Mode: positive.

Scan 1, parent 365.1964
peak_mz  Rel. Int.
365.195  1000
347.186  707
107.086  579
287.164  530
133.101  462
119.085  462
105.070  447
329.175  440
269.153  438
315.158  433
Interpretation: Likely formula C20H28O6 ([M+H]+, ion C20H29O6+). Estimated probability 0.95. RT = 8.6 min.
Annotated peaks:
- 105.070 C8H9+
- 107.086 C8H11+
- 119.085 C9H11+
- 269.153 C18H21O2+ (C2H8O4 lost)
- 287.164 C18H23O3+ (C2H6O3 lost)
- 315.158 C19H23O4+ (CH6O2 lost)
- 329.175 C20H25O4+ (2 H2O lost)
- 347.186 C20H27O5+ (H2O lost)
- 365.195 C20H29O6+ precursor

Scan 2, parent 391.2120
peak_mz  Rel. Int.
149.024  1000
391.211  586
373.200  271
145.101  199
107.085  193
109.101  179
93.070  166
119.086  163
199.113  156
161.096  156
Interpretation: Ion formula C22H31O6+; adduct and structure open. Estimated probability 1.00. RT = 8.7 min.
Annotated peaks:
- 93.070 C7H9+
- 107.085 C8H11+
- 109.101 C8H13+
- 119.086 C9H11+
- 149.024 C8H5O3+
- 161.096 C11H13O+
- 199.113 C14H15O+
- 373.200 C22H29O5+ (H2O lost)
- 391.211 C22H31O6+ precursor

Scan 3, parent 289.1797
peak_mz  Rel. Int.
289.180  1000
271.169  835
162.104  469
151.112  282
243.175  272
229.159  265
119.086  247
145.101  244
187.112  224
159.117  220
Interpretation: Ion formula C18H25O3+; adduct and structure open. Estimated probability 0.99. RT = 8.7 min.
Annotated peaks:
- 119.086 C9H11+
- 151.112 C10H15O+
- 159.117 C12H15+
- 162.104 C11H14O+•
- 187.112 C13H15O+
- 229.159 C16H21O+ (C2H4O2 lost)
- 271.169 C18H23O2+ (H2O lost)
- 289.180 C18H25O3+ precursor

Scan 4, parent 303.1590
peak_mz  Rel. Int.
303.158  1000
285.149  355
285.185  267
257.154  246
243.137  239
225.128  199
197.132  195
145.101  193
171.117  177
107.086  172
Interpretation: Ion formula C18H23O4+; adduct and structure open. Estimated probability 1.00. RT = 8.7 min.
Annotated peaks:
- 107.086 C8H11+
- 171.117 C13H15+
- 197.132 C15H17+
- 225.128 C16H17O+ (C2H6O3 lost)
- 243.137 C16H19O2+ (C2H4O2 lost)
- 257.154 C17H21O2+ (CH2O2 lost)
- 285.149 C18H21O3+ (H2O lost)
- 303.158 C18H23O4+ precursor

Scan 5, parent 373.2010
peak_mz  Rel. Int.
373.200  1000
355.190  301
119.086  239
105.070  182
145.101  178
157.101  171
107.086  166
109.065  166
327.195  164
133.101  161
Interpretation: Ion formula C22H29O5+; adduct and structure open. Estimated probability 1.00. RT = 8.7 min.
Annotated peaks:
- 105.070 C8H9+
- 107.086 C8H11+
- 109.065 C7H9O+
- 119.086 C9H11+
- 157.101 C12H13+
- 327.195 C21H27O3+ (CH2O2 lost)
- 355.190 C22H27O4+ (H2O lost)
- 373.200 C22H29O5+ precursor

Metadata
Source given for the study: environmental samples
Mass spectrometer: Q Exactive
Preparation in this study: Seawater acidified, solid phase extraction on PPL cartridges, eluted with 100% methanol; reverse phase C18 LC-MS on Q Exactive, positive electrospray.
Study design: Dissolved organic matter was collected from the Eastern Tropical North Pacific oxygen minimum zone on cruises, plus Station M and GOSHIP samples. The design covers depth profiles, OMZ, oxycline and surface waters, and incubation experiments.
Extract: solid phase extraction (PPL), methanol
Material: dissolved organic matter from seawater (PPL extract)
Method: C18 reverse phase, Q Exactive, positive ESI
Project: Lab ETNP 2017 and 2018
